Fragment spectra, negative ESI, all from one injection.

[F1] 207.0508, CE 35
70.9682 Th, 3
99.0298 Th, 4
100.9644 Th, 10
113.1170 Th, 6
116.9900 Th, 3
129.0089 Th, 1
142.9365 Th, 4
159.0293 Th, 3
161.0453 Th, 100 (C6H9O5- (loss of CH2O2))
162.9716 Th, 10
189.1072 Th, 2
Result: Ion formula C7H11O7-; adduct and structure open. RT = 1356 s

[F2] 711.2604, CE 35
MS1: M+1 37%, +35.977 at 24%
256.1831 Th, 2
257.1143 Th, 12
275.1708 Th, 10 (C9H22F3N4O2-)
291.1212 Th, 4
308.1111 Th, 20
309.1814 Th, 100 (C16H25N2O4-)
391.2768 Th, 4
401.2040 Th, 5
435.1866 Th, 8
549.2482 Th, 13
558.7132 Th, 2
581.1981 Th, 2
594.0165 Th, 2
647.1312 Th, 8
648.2408 Th, 5
667.2246 Th, 5 (C30H34F3N4O10- (loss of CH4N2))
692.5381 Th, 6
693.2496 Th, 16 (C31H36F3N6O9- (loss of H2O))
Result: Level 4: C31H39F3N6O10 | [M-H]-. RT = 3335 s

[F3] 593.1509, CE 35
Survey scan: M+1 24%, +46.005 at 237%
269.0655 Th, 100 (C12H13O7-)
311.1454 Th, 2
413.3019 Th, 3
431.1764 Th, 15
473.2678 Th, 3
549.3845 Th, 2
574.4797 Th, 1
575.3797 Th, 1
Result: Ion formula C27H29O15-; adduct and structure open. RT = 2594 s.
Chance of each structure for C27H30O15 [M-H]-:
- 0.14 kaempferol-3-O-rutinoside, CC1OC(OCC2OC(Oc3c(-c4ccc(O)cc4)oc4cc(O)cc(O)c4c3=O)C(O)C(O)C2O)C(O)C(O)C1O
- 0.03 Saponarin, O=c1cc(-c2ccc(O)cc2)oc2cc(OC3OC(CO)C(O)C(O)C3O)c(C3OC(CO)C(O)C(O)C3O)c(O)c12
- 0.83 none of these

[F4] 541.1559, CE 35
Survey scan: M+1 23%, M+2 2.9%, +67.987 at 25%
159.9871 Th, 5
173.0464 Th, 1
203.0352 Th, 100 (C11H7O4-)
337.2149 Th, 2
Result: Ion formula C24H29O14-; adduct and structure open. RT = 2818 s

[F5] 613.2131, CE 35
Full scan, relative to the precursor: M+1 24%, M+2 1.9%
199.0648 Th, 40
241.2252 Th, 3
301.1306 Th, 2
307.2947 Th, 2
325.0474 Th, 2
331.1773 Th, 4
413.2148 Th, 69 (C16H33N2O10-)
415.2884 Th, 2
431.2395 Th, 36 (C20H35N2O8-)
433.2374 Th, 2
439.2289 Th, 33 (C18H35N2O10-)
449.4044 Th, 6
457.2268 Th, 100
475.2394 Th, 52 (C20H35N4O9-)
481.4086 Th, 2
568.2189 Th, 2
569.2880 Th, 2
595.2403 Th, 9
Result: C22H38N4O14P- fits the precursor and fragments; [M-H]- of C22H39N4O14P. Structure not assigned. RT = 2807 s

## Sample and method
Listed for the study as a whole: Petroselinum crispum, blank sample
Mass spectrometer: LTQ-FT (Thermo Fisher Scientific)
This injection: organism: Petroselinum crispum; tissue: root; cultivar: Paramount
Title: LC-MS analysis of parsley
Repository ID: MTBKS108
